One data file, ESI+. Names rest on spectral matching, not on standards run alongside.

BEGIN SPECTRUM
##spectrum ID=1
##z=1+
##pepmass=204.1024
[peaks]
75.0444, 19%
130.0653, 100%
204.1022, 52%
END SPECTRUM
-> The ion is C12H14NO2+. RT = 4.4 min.
Annotated peaks: 75.0444 C3H7O2+; 130.0653 C9H8N+ loss of C3H6O2; 204.1022 C12H14NO2+ precursor

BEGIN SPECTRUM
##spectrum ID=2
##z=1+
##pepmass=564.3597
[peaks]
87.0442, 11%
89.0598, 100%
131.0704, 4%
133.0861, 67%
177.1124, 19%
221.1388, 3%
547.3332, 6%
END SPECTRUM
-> Neutral formula C24H50O13 ([M+NH4]+); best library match dodecaethylene glycol, SMILES OCCOCCOCCOCCOCCOCCOCCOCCOCCOCCOCCOCCO. Compound class: Organic oxygen compounds > Organooxygen compounds. RT = 4.4 min.
Annotated peaks: 87.0442 C4H7O2+; 89.0598 C4H9O2+ from *CCOCCO; 131.0704 C6H11O3+; 133.0861 C6H13O3+ from *CCOCCOCCO; 177.1124 C8H17O4+ from *CCOCCOCCOCCO; 221.1388 C10H21O5+ from *CCOCCOCCOCCOCCO; 547.3332 C24H51O13+ loss of NH3

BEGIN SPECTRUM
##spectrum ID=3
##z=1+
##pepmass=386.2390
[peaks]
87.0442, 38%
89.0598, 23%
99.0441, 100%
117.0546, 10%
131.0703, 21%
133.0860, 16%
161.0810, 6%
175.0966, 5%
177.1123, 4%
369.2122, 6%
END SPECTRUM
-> Likely formula C16H32O9 ([M+NH4]+, ion C16H36NO9+). RT = 4.4 min.
Annotated peaks: 87.0442 C4H7O2+; 89.0598 C4H9O2+; 99.0441 C5H7O2+; 117.0546 C5H9O3+; 131.0703 C6H11O3+; 133.0860 C6H13O3+; 161.0810 C7H13O4+; 175.0966 C8H15O4+; 369.2122 C16H33O9+ loss of NH3
Candidates for C16H32O9 [M+NH4]+, with the chance of each: COC(=O)CCOCCOCCOCCOCCOCCOCCO (0.27); none of these (0.73)

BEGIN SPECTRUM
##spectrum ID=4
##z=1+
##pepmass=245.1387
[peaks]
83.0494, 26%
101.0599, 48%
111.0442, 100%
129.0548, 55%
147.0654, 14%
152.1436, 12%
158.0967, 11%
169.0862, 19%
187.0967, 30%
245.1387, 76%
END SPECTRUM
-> The ion is C12H21O5+. RT = 4.5 min.
Annotated peaks: 83.0494 C5H7O+; 101.0599 C5H9O2+; 111.0442 C6H7O2+; 129.0548 C6H9O3+; 147.0654 C6H11O4+ loss of C6H10O; 169.0862 C9H13O3+ loss of C3H8O2; 187.0967 C9H15O4+ loss of C3H6O; 245.1387 C12H21O5+ precursor

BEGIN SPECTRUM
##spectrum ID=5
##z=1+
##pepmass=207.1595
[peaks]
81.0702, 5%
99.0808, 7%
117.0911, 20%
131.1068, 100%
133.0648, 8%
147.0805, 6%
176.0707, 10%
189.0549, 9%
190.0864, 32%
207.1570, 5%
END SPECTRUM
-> Likely formula C10H22O4 ([M+H]+, ion C10H23O4+). RT = 4.5 min.
Annotated peaks: 81.0702 C6H9+; 99.0808 C6H11O+; 117.0911 C6H13O2+ loss of C4H10O2; 131.1068 C7H15O2+ loss of C3H8O2; 207.1570 C10H23O4+ precursor

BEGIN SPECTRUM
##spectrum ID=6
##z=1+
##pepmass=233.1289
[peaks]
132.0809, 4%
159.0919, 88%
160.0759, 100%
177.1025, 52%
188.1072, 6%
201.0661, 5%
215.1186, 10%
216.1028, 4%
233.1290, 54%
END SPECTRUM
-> Likely formula C13H16N2O2 ([M+H]+, ion C13H17N2O2+). Likely class: Indoles and derivatives. RT = 4.5 min.
Annotated peaks: 132.0809 C9H10N+; 159.0919 C10H11N2+ loss of C3H6O2; 160.0759 C10H10NO+ loss of C3H7NO; 177.1025 C10H13N2O+ loss of C3H4O; 188.1072 C12H14NO+ loss of CH3NO; 215.1186 C13H15N2O+ loss of H2O; 233.1290 C13H17N2O2+ precursor
Candidates for C13H16N2O2 [M+H]+, with the chance of each: C3:0 Serotonin, CCC(=O)NCCc1c[nH]c2ccc(O)cc12 (in silico) (0.10); none of these (0.90)

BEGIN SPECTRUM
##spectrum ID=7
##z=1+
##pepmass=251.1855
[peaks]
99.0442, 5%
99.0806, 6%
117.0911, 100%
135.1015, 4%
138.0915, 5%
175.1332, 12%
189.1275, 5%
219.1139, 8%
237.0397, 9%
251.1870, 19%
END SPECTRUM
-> Likely formula C12H26O5 ([M+H]+, ion C12H27O5+). Likely class: Organooxygen compounds. RT = 4.6 min.
Annotated peaks: 99.0442 C5H7O2+; 99.0806 C6H11O+; 117.0911 C6H13O2+; 175.1332 C9H19O3+ loss of C3H8O2; 251.1870 C12H27O5+ precursor
Candidates for C12H26O5 [M+H]+, with the chance of each: CC(O)COCC(C)OC(C)COCC(C)O (0.29); Tetrapropylene glycol, CC(O)COC(C)COC(C)COC(C)CO (0.18); CC(O)COC(C)COCC(C)OCC(C)O (0.17); 1-[2-[2-(2-hydroxypropoxy)propoxy]propoxy]propan-2-ol, CC(O)COCC(C)OCC(C)OCC(C)O (0.09); 3-[3-[3-(3-hydroxypropoxy)propoxy]propoxy]propan-1-ol, OCCCOCCCOCCCOCCCO (0.09); none of these (0.18)

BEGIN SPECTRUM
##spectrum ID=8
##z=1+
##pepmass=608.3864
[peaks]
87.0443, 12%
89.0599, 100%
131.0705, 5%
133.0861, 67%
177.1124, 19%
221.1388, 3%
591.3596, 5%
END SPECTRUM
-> Formula C26H54O14, ion [M+NH4]+. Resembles HO-PEG13-OH (OCCOCCOCCOCCOCCOCCOCCOCCOCCOCCOCCOCCOCCO) but not peak for peak; possibly an isomer. RT = 4.6 min.
Annotated peaks: 87.0443 C4H7O2+; 89.0599 C4H9O2+; 133.0861 C6H13O3+; 177.1124 C8H17O4+; 221.1388 C10H21O5+

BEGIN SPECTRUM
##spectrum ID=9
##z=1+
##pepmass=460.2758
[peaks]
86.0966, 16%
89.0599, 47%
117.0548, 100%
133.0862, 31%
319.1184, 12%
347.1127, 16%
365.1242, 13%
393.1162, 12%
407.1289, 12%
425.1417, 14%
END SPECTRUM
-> Likely formula C19H38O11 ([M+NH4]+, ion C19H42NO11+). Likely class: Carboxylic acids and derivatives. RT = 4.6 min.
Annotated peaks: 89.0599 C4H9O2+; 117.0548 C5H9O3+; 133.0862 C6H13O3+
Candidates for C19H38O11 [M+NH4]+, with the chance of each: COC(=O)COCCOCCOCCOCCOCCOCCOCCOCCO (0.22); O=C(O)CCOCCOCCOCCOCCOCCOCCOCCOCCO (0.07); none of these (0.71)

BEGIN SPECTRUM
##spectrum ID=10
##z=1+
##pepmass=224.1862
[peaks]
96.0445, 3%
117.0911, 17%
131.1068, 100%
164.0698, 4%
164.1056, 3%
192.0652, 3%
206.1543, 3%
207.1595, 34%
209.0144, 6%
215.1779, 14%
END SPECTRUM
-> Likely formula C10H22O4 ([M+NH4]+, ion C10H26NO4+). Likely class: Organooxygen compounds. RT = 4.6 min.
Annotated peaks: 117.0911 C6H13O2+; 131.1068 C7H15O2+ loss of C3H11NO2; 207.1595 C10H23O4+ loss of NH3
Candidates for C10H22O4 [M+NH4]+, with the chance of each: COCC(C)OCC(C)OCC(C)O (0.08); 3-[3-(3-methoxypropoxy)propoxy]propan-1-ol, COCCCOCCCOCCCO (0.07); 1-[1-(2-methoxypropoxy)propan-2-yloxy]propan-2-ol, COC(C)COCC(C)OCC(C)O (0.07); 1-[2-(2-methoxypropoxy)propoxy]propan-2-ol, COC(C)COC(C)COCC(C)O (0.03); none of these (0.75)

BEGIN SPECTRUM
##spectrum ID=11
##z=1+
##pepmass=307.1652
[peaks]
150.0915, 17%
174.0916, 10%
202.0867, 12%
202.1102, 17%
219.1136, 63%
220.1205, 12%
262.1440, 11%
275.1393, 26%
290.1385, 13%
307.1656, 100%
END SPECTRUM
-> The ion is C16H23N2O4+. RT = 4.6 min.
Annotated peaks: 150.0915 C9H12NO+; 174.0916 C11H12NO+; 202.0867 C12H12NO2+; 202.1102 C12H14N2O+•; 219.1136 C12H15N2O2+ loss of C4H8O2; 220.1205 C12H16N2O2+•; 262.1440 C15H20NO3+ loss of CH3NO; 275.1393 C15H19N2O3+ loss of CH4O; 290.1385 C16H20NO4+ loss of NH3; 307.1656 C16H23N2O4+ precursor

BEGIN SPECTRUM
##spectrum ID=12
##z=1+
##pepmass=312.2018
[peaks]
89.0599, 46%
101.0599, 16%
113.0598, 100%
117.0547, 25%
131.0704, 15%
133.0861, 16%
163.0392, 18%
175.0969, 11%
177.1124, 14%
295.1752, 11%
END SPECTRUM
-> Likely formula C13H26O7 ([M+NH4]+, ion C13H30NO7+). RT = 4.6 min.
Annotated peaks: 89.0599 C4H9O2+; 101.0599 C5H9O2+; 113.0598 C6H9O2+; 117.0547 C5H9O3+; 131.0704 C6H11O3+; 133.0861 C6H13O3+; 177.1124 C8H17O4+; 295.1752 C13H27O7+ loss of NH3

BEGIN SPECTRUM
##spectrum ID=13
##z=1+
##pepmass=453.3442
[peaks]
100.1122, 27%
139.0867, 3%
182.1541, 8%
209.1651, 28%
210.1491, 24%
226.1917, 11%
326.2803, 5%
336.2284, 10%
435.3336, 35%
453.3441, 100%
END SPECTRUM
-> The ion is C24H45N4O4+. RT = 4.7 min.
Annotated peaks: 100.1122 C6H14N+; 139.0867 C7H11N2O+; 182.1541 C11H20NO+; 209.1651 C12H21N2O+; 210.1491 C12H20NO2+; 226.1917 C12H24N3O+; 326.2803 C18H36N3O2+; 336.2284 C18H30N3O3+; 435.3336 C24H43N4O3+ loss of H2O; 453.3441 C24H45N4O4+ precursor

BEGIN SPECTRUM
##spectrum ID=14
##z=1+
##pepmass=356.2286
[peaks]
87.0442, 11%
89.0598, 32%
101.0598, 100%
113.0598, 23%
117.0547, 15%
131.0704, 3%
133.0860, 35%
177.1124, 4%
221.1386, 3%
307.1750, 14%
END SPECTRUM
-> Likely formula C15H30O8 ([M+NH4]+, ion C15H34NO8+). RT = 4.7 min.
Annotated peaks: 87.0442 C4H7O2+; 89.0598 C4H9O2+; 101.0598 C5H9O2+; 113.0598 C6H9O2+; 117.0547 C5H9O3+; 133.0860 C6H13O3+; 177.1124 C8H17O4+; 307.1750 C14H27O7+ loss of CH7NO
Candidates for C15H30O8 [M+NH4]+, with the chance of each: COC1COCCOCCOCCOCCOCCOCCO1 (in silico) (0.12); none of these (0.88)

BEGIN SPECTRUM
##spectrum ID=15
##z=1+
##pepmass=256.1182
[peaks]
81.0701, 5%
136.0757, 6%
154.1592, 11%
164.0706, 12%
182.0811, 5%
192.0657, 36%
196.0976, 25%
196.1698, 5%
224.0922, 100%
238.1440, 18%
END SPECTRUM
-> Likely formula C12H17NO5 ([M+H]+, ion C12H18NO5+). RT = 4.7 min.
Annotated peaks: 81.0701 C6H9+; 136.0757 C8H10NO+; 164.0706 C9H10NO2+ loss of C3H8O3; 182.0811 C9H12NO3+ loss of C3H6O2; 192.0657 C10H10NO3+ loss of C2H8O2; 196.0976 C10H14NO3+ loss of C2H4O2; 224.0922 C11H14NO4+ loss of CH4O
Candidates for C12H17NO5 [M+H]+, with the chance of each: COC(=O)CCC1(C)C=C(CC(=O)OC)NC1=O (0.08); COC(=O)C=C1CNC(=O)C1(C)CCC(=O)OC (0.06); COC(=O)CCC1C(=O)NC2(C)OC(=O)CC12C (0.04); none of these (0.82)

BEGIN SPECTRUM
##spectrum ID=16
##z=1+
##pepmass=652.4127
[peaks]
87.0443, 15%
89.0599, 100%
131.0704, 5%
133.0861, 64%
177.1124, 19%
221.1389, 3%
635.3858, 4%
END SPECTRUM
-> [M+NH4]+ of C28H58O15. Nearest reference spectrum HO-PEG14-OH, OCCOCCOCCOCCOCCOCCOCCOCCOCCOCCOCCOCCOCCOCCO; the fit is partial, so an isomer is as likely. RT = 4.7 min.
Annotated peaks: 87.0443 C4H7O2+; 89.0599 C4H9O2+; 131.0704 C6H11O3+; 133.0861 C6H13O3+; 177.1124 C8H17O4+; 221.1389 C10H21O5+; 635.3858 C28H59O15+ loss of NH3

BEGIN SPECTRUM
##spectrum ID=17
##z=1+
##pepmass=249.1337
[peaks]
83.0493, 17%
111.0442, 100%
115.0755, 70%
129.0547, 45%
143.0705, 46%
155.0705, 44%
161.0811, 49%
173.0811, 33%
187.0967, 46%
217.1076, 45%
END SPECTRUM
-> Likely formula C11H20O6 ([M+H]+, ion C11H21O6+). RT = 4.8 min.
Annotated peaks: 83.0493 C5H7O+; 111.0442 C6H7O2+; 115.0755 C6H11O2+; 129.0547 C6H9O3+; 143.0705 C7H11O3+; 155.0705 C8H11O3+ loss of C3H10O3; 161.0811 C7H13O4+ loss of C4H8O2; 173.0811 C8H13O4+ loss of C3H8O2; 187.0967 C9H15O4+ loss of C2H6O2; 217.1076 C10H17O5+ loss of CH4O
Candidates for C11H20O6 [M+H]+, with the chance of each: 6-O-[2-(2-hydroxyethoxy)ethyl] 1-O-methyl hexanedioate, COC(=O)CCCCC(=O)OCCOCCO (in silico) (0.13); O=C(O)CCCCCC(=O)OCCOCCO (in silico) (0.04); none of these (0.83)

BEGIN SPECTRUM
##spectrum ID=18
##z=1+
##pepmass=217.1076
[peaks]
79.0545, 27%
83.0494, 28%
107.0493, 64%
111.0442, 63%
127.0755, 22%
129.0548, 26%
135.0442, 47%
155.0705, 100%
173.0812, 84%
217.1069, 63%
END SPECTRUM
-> Ion formula probably C10H17O5+. Possibly formed in the source. RT = 4.8 min.
Annotated peaks: 79.0545 C6H7+; 83.0494 C5H7O+; 107.0493 C7H7O+; 111.0442 C6H7O2+; 127.0755 C7H11O2+ loss of C3H6O3; 129.0548 C6H9O3+ loss of C4H8O2; 135.0442 C8H7O2+ loss of C2H10O3; 155.0705 C8H11O3+ loss of C2H6O2; 173.0812 C8H13O4+ loss of C2H4O; 217.1069 C10H17O5+ precursor

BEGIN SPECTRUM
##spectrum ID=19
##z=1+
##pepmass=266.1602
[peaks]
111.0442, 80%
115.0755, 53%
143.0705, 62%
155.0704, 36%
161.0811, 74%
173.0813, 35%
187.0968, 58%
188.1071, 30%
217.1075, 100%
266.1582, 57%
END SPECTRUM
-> Likely formula C11H20O6 ([M+NH4]+, ion C11H24NO6+). RT = 4.8 min.
Annotated peaks: 111.0442 C6H7O2+; 115.0755 C6H11O2+; 143.0705 C7H11O3+; 155.0704 C8H11O3+; 161.0811 C7H13O4+; 173.0813 C8H13O4+ loss of C3H11NO2; 187.0968 C9H15O4+ loss of C2H9NO2; 217.1075 C10H17O5+ loss of CH7NO; 266.1582 C11H24NO6+ precursor
Candidates for C11H20O6 [M+NH4]+, with the chance of each: 6-O-[2-(2-hydroxyethoxy)ethyl] 1-O-methyl hexanedioate, COC(=O)CCCCC(=O)OCCOCCO (in silico) (0.15); O=C(O)CCCCCC(=O)OCCOCCO (in silico) (0.03); none of these (0.82)

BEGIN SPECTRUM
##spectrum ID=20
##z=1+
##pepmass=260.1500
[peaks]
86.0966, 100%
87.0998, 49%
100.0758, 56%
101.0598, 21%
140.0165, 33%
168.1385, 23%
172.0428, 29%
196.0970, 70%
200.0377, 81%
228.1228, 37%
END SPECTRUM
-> Likely formula C12H21NO5 ([M+H]+, ion C12H22NO5+). RT = 4.8 min.
Annotated peaks: 86.0966 C5H12N+; 100.0758 C5H10NO+; 101.0598 C5H9O2+; 168.1385 C10H18NO+ loss of C2H4O4; 196.0970 C10H14NO3+ loss of C2H8O2; 228.1228 C11H18NO4+ loss of CH4O

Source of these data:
Source given for the study: environmental samples
Mass spectrometer: Q Exactive
Extract: solid-phase extraction (PPL)
Setting: coral reef, Moorea
Material: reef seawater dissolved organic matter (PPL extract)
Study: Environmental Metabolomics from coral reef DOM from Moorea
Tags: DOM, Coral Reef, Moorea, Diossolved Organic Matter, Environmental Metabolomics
